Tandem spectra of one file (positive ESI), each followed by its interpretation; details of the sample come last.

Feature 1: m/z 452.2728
95.0843 7 C7H11+
97.0635 3
97.0996 8 C7H13+
107.0839 3
109.1003 4
111.1156 3
114.0910 2
121.0998 6 C9H13+
122.1029 1
123.1160 2
124.0159 1
125.0957 2
125.1316 2
135.1163 7 C10H15+
137.1324 2
139.1115 1
149.1329 2
163.1491 2
237.2202 2
280.2634 13 C18H34NO+
281.2674 2
311.2581 100 C19H35O3+
312.2605 21
313.2643 3
405.2010 2
Interpretation: Lipid: LPE 16:1 (C21H42NO7P, [M+H]+). Observed at 576 s.

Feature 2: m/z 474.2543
95.0851 7 C7H11+
97.1006 8 C7H13+
107.0849 3
109.1007 8 C8H13+
111.0809 2
111.1158 5 C8H15+
120.9651 75
121.0989 8
132.0501 2
135.1136 4
137.1334 4 C10H17+
145.9982 6
149.1328 5 C11H17+
164.0080 70
186.0122 3
195.0019 14
195.1160 2
199.1371 2
227.0902 4
229.9774 2
283.1184 3
311.2581 100 C19H35O3+
311.3168 4
312.2638 16
313.2609 4
333.2397 11 C19H34NaO3+
348.1161 3
383.3419 2
406.0067 2
426.7247 2
431.2169 62 C19H37NaO7P+ loss of C2H5N
432.2190 10
441.1568 2
472.1257 4
472.3374 3
474.2574 25 C21H42NNaO7P+ precursor
Interpretation: Ion C21H42NNaO7P+, likely [M+Na]+ of C21H42NO7P; structure open. Likely class: Glycerophospholipids. (p = 0.97). Observed at 579 s.

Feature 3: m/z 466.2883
95.0843 11 C7H11+
97.0639 3
97.0999 7 C7H13+
107.0840 2
109.1005 3
111.0797 1
111.1159 3
120.9653 3
121.1004 5 C9H13+
123.1152 2
135.1159 7 C10H15+
149.1324 3
153.1263 1
177.1630 2
195.0038 2
233.2263 2
251.2359 2
294.2788 3
299.2575 6 C18H35O3+
300.2599 2
325.2735 100 C20H37O3+
326.2763 19
327.2793 3
358.2089 1
401.2027 2
419.2160 15
420.2192 8
462.2574 4
463.2622 1
Interpretation: [M+H]+ of LPE 17:1, C22H44NO7P (rule-based lipid annotation). Observed at 601 s.

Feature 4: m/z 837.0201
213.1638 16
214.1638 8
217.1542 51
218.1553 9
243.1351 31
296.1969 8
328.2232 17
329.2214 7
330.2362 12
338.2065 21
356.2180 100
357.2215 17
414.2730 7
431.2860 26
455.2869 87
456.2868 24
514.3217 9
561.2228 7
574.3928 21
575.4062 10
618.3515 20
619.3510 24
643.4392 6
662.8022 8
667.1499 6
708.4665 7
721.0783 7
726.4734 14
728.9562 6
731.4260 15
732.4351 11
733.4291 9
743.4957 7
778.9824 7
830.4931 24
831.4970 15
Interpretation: Unknown. Observed at 607 s.

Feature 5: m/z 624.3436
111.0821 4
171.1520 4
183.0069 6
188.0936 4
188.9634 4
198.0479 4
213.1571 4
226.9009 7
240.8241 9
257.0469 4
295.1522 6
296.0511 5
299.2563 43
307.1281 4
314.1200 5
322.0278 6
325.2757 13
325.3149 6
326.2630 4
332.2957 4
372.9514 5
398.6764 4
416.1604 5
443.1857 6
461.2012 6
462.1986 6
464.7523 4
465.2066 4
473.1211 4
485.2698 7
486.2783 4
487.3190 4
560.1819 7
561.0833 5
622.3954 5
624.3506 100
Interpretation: No annotation. Observed at 614 s.

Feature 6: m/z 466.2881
95.0842 5 C7H11+
97.0999 3
98.9833 2
107.0845 1
109.1001 2
111.1157 2
121.1002 2
135.1163 2
142.0260 1
149.1317 1
155.0098 4 C3H8O5P+
173.0210 2
198.0527 1
216.0630 3
251.2368 3
294.2786 10 C19H36NO+
295.2824 2
325.2733 100 C20H37O3+
326.2767 18
327.2796 3
405.2405 2
448.2813 2
466.2920 3 C22H45NO7P+ precursor
Interpretation: LPE 17:1, C22H44NO7P, [M+H]+; lysophosphatidylethanolamine by its class-specific fragments. Observed at 615 s.

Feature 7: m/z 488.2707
95.0870 2
97.1004 2
109.0981 2
120.9659 12 C2H2O4P+
135.1172 1
145.9964 7 C2H6NNaO3P+
164.0098 3
176.9938 4
185.1287 2
185.1632 1
195.0026 18
251.2386 1
325.2729 29
326.2791 4
327.2783 2
347.2548 3
348.2631 1
365.2657 7 C20H38NaO4+
366.2688 1
427.2213 14 C20H37NaO6P+ loss of C2H7NO
428.2257 3
443.1898 2
445.2318 100 C20H39NaO7P+ loss of C2H5N
445.3569 1
446.2360 18
447.2366 5
488.2744 30 C22H44NNaO7P+ precursor
Interpretation: Ion C22H44NNaO7P+, likely [M+Na]+ of C22H44NO7P; structure open. (p = 0.97). Observed at 617 s.

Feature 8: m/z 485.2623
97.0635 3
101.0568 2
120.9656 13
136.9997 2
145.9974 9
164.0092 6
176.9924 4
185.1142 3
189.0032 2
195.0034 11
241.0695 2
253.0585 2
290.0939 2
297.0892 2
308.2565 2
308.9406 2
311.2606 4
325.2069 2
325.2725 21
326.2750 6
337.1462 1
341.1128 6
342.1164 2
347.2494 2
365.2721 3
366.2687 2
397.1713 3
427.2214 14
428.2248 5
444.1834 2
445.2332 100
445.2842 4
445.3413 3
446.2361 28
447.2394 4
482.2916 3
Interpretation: No annotation. Observed at 618 s.

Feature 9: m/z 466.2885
95.0847 6 C7H11+
97.0626 2
97.0998 4 C7H13+
98.9830 5 H4O4P+
107.0843 2
109.1011 3
121.1005 2
123.1164 2
124.0136 1
135.1158 2
142.0243 1
149.1306 2
151.1450 1
155.0100 4
173.0207 3
198.0530 2
216.0626 2
233.2262 2
251.2386 2
294.2795 16 C19H36NO+
295.2823 3
299.2577 3
325.2740 100 C20H37O3+
326.2761 20
327.2802 4
405.2403 2
448.2819 1
466.2939 2 C22H45NO7P+ precursor
Interpretation: Level 3: LPE 17:1 | C22H44NO7P | [M+H]+. The chain is known only by its carbons and double bonds. Observed at 623 s.

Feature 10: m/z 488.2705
97.0638 1
97.0996 2
109.1009 1
120.9651 14
121.1012 1
135.1161 1
145.9971 5 C2H6NNaO3P+
164.0090 2
176.9904 3
185.1312 1
192.9577 2
195.0033 16
325.2739 22 C20H37O3+
326.2755 5
327.2771 1
341.1111 4
365.2680 4
427.2214 12 C20H37NaO6P+ loss of C2H7NO
428.2222 3
429.2301 1
443.1871 2
445.2318 100 C20H39NaO7P+ loss of C2H5N
446.2359 22
447.2380 4
461.1981 1
485.2242 5
486.2302 1
486.2963 1
488.2741 24 C22H44NNaO7P+ precursor
Interpretation: Ion C22H44NNaO7P+, likely [M+Na]+ of C22H44NO7P; structure open. (p = 0.96). Observed at 624 s.

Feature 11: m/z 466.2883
95.0842 4
97.1001 2
98.9829 4 H4O4P+
109.1003 2
121.1003 2
123.1157 2
124.0143 2
135.1159 3
137.1314 1
142.0244 1
149.1317 1
155.0094 7 C3H8O5P+
173.0208 2
216.0628 5
233.2260 1
251.2361 2
294.2791 11 C19H36NO+
295.2821 3
311.2614 1
325.2732 100 C20H37O3+
326.2771 19
327.2786 2
405.2418 1
466.2912 2 C22H45NO7P+ precursor
Interpretation: LPE 17:1, C22H44NO7P, [M+H]+; lysophosphatidylethanolamine by its class-specific fragments. Observed at 629 s.

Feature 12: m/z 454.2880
95.0846 4 C7H11+
97.0993 2
98.9825 4 H4O4P+
99.1161 1
109.0999 3
123.1151 1
124.0138 1
137.1322 2
151.1486 1
155.0103 7
173.0208 2
198.0516 2
216.0633 3
221.2261 2
282.2788 24 C18H36NO+
283.2813 3
299.2587 1
311.2587 1
313.2733 100 C19H37O3+
314.2766 16
315.2808 3
393.2395 2
394.2399 1
454.2935 2 C21H45NO7P+ precursor
Interpretation: LPE 16:0, C21H44NO7P, [M+H]+; lysophosphatidylethanolamine by its class-specific fragments. Branching and the place of the chain on the backbone are not determined. Observed at 630 s.

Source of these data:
Organism or sample type: Photorhabdus or Xenorhabdus
Instrument: impact
Preparation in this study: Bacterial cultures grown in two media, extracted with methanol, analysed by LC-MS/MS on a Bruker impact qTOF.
Material: bacterial culture extract
Method: Bruker impact qTOF LC-MS/MS
Extract: methanol
Data set: PhotoXeno Thai screen
Tags: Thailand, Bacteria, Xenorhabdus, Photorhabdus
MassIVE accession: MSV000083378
